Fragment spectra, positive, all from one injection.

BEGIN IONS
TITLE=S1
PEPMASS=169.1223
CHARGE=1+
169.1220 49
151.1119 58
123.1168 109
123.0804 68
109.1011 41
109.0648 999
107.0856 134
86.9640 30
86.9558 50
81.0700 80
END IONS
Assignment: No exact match. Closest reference: 2-Methyl-5-(prop-1-en-2-yl)cyclohex-3-enone, C=C(C)C1C=CC(C)C(=O)C1 ([M+H]+ 151.1117), shifted by +18.0106 (+H2O). 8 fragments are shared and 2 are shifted. Ion formula C10H17O2+. Reads as water added: a hydrated form, or a less dehydrated ion of the same compound. The scaffold is a hypothesis. Eluted at 5.2 min.
Annotated peaks: 81.0700 C6H9+; 107.0856 C8H11+; 109.0648 C7H9O+; 109.1011 C8H13+; 123.0804 C8H11O+; 123.1168 C9H15+; 151.1119 C10H15O+; 169.1220 C10H17O2+ (precursor)

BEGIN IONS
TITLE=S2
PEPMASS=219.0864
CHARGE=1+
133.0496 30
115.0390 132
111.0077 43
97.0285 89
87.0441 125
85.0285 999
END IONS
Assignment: Composition C9H15O6+; not identified further. Estimated probability 0.99. Eluted at 5.0 min.
Annotated peaks: 85.0285 C4H5O2+; 87.0441 C4H7O2+; 97.0285 C5H5O2+; 111.0077 C5H3O3+; 115.0390 C5H7O3+

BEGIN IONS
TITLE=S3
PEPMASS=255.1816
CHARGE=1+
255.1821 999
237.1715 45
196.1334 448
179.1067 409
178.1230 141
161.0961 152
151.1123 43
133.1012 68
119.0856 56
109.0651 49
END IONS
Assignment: Tentative composition C12H23N4O2+. Another ion of the same compound would help confirm this. Estimated probability 0.72. Eluted at 3.2 min.
Annotated peaks: 109.0651 C7H9O+; 119.0856 C9H11+; 133.1012 C10H13+; 151.1123 C10H15O+; 178.1230 C11H16NO+; 196.1334 C11H18NO2+; 237.1715 C12H21N4O+; 255.1821 C12H23N4O2+ (precursor)

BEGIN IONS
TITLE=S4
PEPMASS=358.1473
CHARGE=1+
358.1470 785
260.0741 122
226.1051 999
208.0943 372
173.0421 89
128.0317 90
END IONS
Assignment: Ion C14H25NNaO8+, likely [M+Na]+ of C14H25NO8; structure open. Estimated probability 0.99. Eluted at 3.8 min.
Chance of each structure for C14H25NO8 [M+Na]+: 0.10 CCCCCC(=O)NC(COC1OCC(O)C(O)C1O)C(=O)O (in silico); 0.90 other
Annotated peaks: 128.0317 C3H7NNaO3+; 173.0421 C5H10NaO5+; 208.0943 C9H15NNaO3+; 226.1051 C9H17NNaO4+; 260.0741 C8H15NNaO7+; 358.1470 C14H25NNaO8+ (precursor)

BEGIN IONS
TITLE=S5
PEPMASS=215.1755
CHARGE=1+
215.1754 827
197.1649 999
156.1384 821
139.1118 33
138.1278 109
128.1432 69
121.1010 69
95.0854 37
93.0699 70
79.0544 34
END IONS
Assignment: Ion C11H23N2O2+, likely [M+H]+ of C11H22N2O2; structure open. Estimated probability 0.71. Eluted at 5.4 min.
Annotated peaks: 93.0699 C7H9+; 121.1010 C9H13+; 128.1432 C8H18N+; 138.1278 C9H16N+; 156.1384 C9H18NO+; 197.1649 C11H21N2O+; 215.1754 C11H23N2O2+ (precursor)

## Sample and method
Source given for the study: environmental samples
Acquired on: Q Exactive
Extract: solid phase extraction (PPL), methanol
Method: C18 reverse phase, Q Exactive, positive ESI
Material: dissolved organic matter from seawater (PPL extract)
Data set: Lab ETNP 2017 and 2018
Repository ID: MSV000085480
